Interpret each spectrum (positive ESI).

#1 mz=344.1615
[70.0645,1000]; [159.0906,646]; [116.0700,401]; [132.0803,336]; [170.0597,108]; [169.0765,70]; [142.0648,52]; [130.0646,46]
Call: C18H22N3O4+; most likely C18H21N3O4 as [M+H]+. No structure assigned. Likely class: Carboxylic acids and derivatives. Retention 3.8 min.
Ranked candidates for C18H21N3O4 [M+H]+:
  CC(=O)NC(Cc1c[nH]c2ccccc12)C(=O)N1CCCC1C(=O)O (in silico) (22%)
  other (78%)
Peaks:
  70.0645 C4H8N+
  116.0700 C5H10NO2+
  130.0646 C9H8N+
  132.0803 C9H10N+
  142.0648 C10H8N+
  159.0906 C10H11N2+
  169.0765 C11H9N2+
  170.0597 C11H8NO+

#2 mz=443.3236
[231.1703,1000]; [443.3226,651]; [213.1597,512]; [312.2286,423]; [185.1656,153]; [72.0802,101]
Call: C22H43N4O5+; most likely C22H42N4O5 as [M+H]+. No structure assigned. Likely class: Polypeptides. Retention 3.4 min.
Ranked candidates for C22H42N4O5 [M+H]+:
  CC(C)CC(NC(=O)C(NC(=O)C(CC(C)C)NC(=O)C(N)C(C)C)C(C)C)C(=O)O (11%)
  other (89%)
Peaks:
  72.0802 C4H10N+
  213.1597 C11H21N2O2+
  231.1703 C11H23N2O3+
  443.3226 C22H43N4O5+ precursor

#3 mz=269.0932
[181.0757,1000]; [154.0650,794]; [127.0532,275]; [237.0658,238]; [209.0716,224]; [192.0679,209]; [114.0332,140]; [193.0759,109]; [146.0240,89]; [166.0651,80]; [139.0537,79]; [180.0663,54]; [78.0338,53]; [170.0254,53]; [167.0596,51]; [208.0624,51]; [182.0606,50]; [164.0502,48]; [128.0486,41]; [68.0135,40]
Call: C15H13N2O3+; most likely C15H12N2O3 as [M+H]+. No structure assigned. Likely class: Isoquinolines and derivatives. Retention 3.7 min.
Ranked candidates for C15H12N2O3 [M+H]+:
  COC(=O)c1[nH]c(=O)c2ccccc2c1-c1ccc[nH]1 (32%)
  methyl 4-oxo-2-(1H-pyrrol-2-yl)-1H-quinoline-3-carboxylate, COC(=O)c1c(-c2ccc[nH]2)[nH]c2ccccc2c1=O (7%)
  other (61%)
Peaks:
  68.0135 C3H2NO+
  78.0338 C5H4N+
  127.0532 C10H7+
  128.0486 C9H6N+
  139.0537 C11H7+
  154.0650 C11H8N+
  166.0651 C12H8N+
  167.0596 C11H7N2+
  181.0757 C12H9N2+
  192.0679 C13H8N2+•
  193.0759 C13H9N2+
  237.0658 C14H9N2O2+

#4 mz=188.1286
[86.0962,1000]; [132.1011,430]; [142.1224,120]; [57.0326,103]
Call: C9H18NO3+; most likely C9H17NO3 as [M+H]+. No structure assigned. Retention 3.3 min.
Ranked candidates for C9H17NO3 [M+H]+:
  4-methyl-2-(propanoylamino)pentanoic acid, CCC(=O)NC(CC(C)C)C(=O)O (22%)
  other (78%)
Peaks:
  57.0326 C3H5O+
  86.0962 C5H12N+
  132.1011 C6H14NO2+
  142.1224 C8H16NO+

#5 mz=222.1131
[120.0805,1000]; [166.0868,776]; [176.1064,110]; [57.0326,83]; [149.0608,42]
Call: [M+H]+ of C12H15NO3; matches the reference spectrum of C(C)C(=O)NC(Cc1ccccc1)C(=O)O. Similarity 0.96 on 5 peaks. Retention 3.8 min.
Peaks:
  57.0326 C3H5O+
  120.0805 C8H10N+ phenylalanine immonium
  176.1064 C11H14NO+

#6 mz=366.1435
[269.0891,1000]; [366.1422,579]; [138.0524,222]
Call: C18H21N3NaO4+; most likely C18H21N3O4 as [M+Na]+. No structure assigned. Likely class: Carboxylic acids and derivatives. This ion alone may not settle the call. Retention 3.8 min.
Peaks:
  138.0524 C5H9NNaO2+
  269.0891 C13H14N2NaO3+
  366.1422 C18H21N3NaO4+ precursor

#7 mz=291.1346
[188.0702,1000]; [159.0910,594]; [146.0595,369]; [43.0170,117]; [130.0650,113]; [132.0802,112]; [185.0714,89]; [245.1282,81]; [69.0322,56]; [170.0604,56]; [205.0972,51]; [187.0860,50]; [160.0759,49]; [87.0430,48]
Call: C15H19N2O4+; most likely C15H18N2O4 as [M+H]+. No structure assigned. Retention 3.5 min.
Ranked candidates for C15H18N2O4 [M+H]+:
  3-hydroxybutyroyl tryptophan, CC(O)CC(=O)NC(Cc1c[nH]c2ccccc12)C(=O)O (in silico) (17%)
  other (83%)
Peaks:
  43.0170 C2H3O+
  87.0430 C4H7O2+
  130.0650 C9H8N+
  132.0802 C9H10N+
  146.0595 C9H8NO+
  159.0910 C10H11N2+
  160.0759 C10H10NO+
  170.0604 C11H8NO+
  185.0714 C11H9N2O+
  187.0860 C11H11N2O+
  188.0702 C11H10NO2+
  205.0972 C11H13N2O2+
  245.1282 C14H17N2O2+

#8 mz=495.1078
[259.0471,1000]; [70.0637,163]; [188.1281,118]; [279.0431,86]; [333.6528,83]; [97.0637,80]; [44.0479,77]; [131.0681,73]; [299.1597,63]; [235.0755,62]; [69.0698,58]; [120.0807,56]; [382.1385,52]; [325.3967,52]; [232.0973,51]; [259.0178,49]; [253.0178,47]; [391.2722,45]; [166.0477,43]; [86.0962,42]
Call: C28H16N4NaO4+; most likely C14H8N2O2 as [2M+Na]+. No structure assigned. This ion alone may not settle the call. Retention 3.7 min.
Peaks:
  235.0755 C16H11O2+
  259.0471 C14H8N2NaO2+

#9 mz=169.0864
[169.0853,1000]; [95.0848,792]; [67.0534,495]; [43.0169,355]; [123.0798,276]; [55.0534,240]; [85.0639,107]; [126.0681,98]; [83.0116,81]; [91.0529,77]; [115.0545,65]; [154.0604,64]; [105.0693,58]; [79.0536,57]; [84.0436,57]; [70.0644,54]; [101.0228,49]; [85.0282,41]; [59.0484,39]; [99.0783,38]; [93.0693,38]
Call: C9H13O3+; most likely C9H12O3 as [M+H]+. No structure assigned. Retention 3.7 min.
Ranked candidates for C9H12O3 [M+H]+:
  CCc1oc(=O)c(C)c(O)c1C (18%)
  Germicidin D, Cc1c(O)cc(C(C)C)oc1=O (4%)
  other (78%)
Peaks:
  43.0169 C2H3O+
  55.0534 C4H7+
  59.0484 C3H7O+
  67.0534 C5H7+
  79.0536 C6H7+
  83.0116 C4H3O2+
  85.0282 C4H5O2+
  85.0639 C5H9O+
  93.0693 C7H9+
  95.0848 C7H11+
  101.0228 C4H5O3+
  105.0693 C8H9+
  115.0545 C9H7+
  123.0798 C8H11O+
  169.0853 C9H13O3+ precursor

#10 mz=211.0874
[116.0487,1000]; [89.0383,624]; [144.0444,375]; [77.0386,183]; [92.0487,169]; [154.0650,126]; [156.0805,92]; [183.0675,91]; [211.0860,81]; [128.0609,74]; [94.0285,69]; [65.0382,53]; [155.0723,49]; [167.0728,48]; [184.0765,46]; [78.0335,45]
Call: C13H11N2O+; most likely C13H10N2O as [M+H]+. No structure assigned. Likely class: Quinolines and derivatives. Retention 3.5 min.
Ranked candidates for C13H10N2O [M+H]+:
  Penicinoline E, O=c1cc(-c2ccc[nH]2)[nH]c2ccccc12 (41%)
  O=c1c(-c2ccc[nH]2)c[nH]c2ccccc12 (in silico) (4%)
  other (55%)
Peaks:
  65.0382 C5H5+
  77.0386 C6H5+
  78.0335 C5H4N+
  89.0383 C7H5+
  92.0487 C6H6N+
  94.0285 C5H4NO+
  116.0487 C8H6N+
  144.0444 C9H6NO+
  154.0650 C11H8N+
  156.0805 C11H10N+
  211.0860 C13H11N2O+ precursor

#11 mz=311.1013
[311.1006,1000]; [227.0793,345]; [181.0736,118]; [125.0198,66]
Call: C15H16N2NaO4+; most likely C15H16N2O4 as [M+Na]+. No structure assigned. Likely class: Carboxylic acids and derivatives. Retention 3.7 min.
Ranked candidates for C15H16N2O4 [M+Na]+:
  3-(1H-indol-3-yl)-2-(3-oxobutanoylamino)propanoic acid, CC(=O)CC(=O)NC(Cc1c[nH]c2ccccc12)C(=O)O (50%)
  3-(1H-indol-3-yl)-2-(4-oxobutanoylamino)propanoic acid, O=CCCC(=O)NC(Cc1c[nH]c2ccccc12)C(=O)O (19%)
  other (31%)
Peaks:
  125.0198 C4H6NaO3+
  181.0736 C10H10N2Na+
  227.0793 C11H12N2NaO2+
  311.1006 C15H16N2NaO4+ precursor

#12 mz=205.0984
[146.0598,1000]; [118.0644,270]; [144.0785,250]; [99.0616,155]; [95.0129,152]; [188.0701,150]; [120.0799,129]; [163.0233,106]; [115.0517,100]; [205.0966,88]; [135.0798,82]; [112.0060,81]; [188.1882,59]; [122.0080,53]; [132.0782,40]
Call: Ion formula C11H13N2O2+; adduct and structure open. Retention 3.8 min.
Peaks:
  95.0129 C5H3O2+
  118.0644 C8H8N+
  120.0799 C8H10N+
  135.0798 C9H11O+
  146.0598 C9H8NO+
  188.0701 C11H10NO2+
  205.0966 C11H13N2O2+ precursor

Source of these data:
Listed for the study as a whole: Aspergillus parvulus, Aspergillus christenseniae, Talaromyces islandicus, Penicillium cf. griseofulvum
MS platform: 6545 Q-TOF LC/MS
Dataset: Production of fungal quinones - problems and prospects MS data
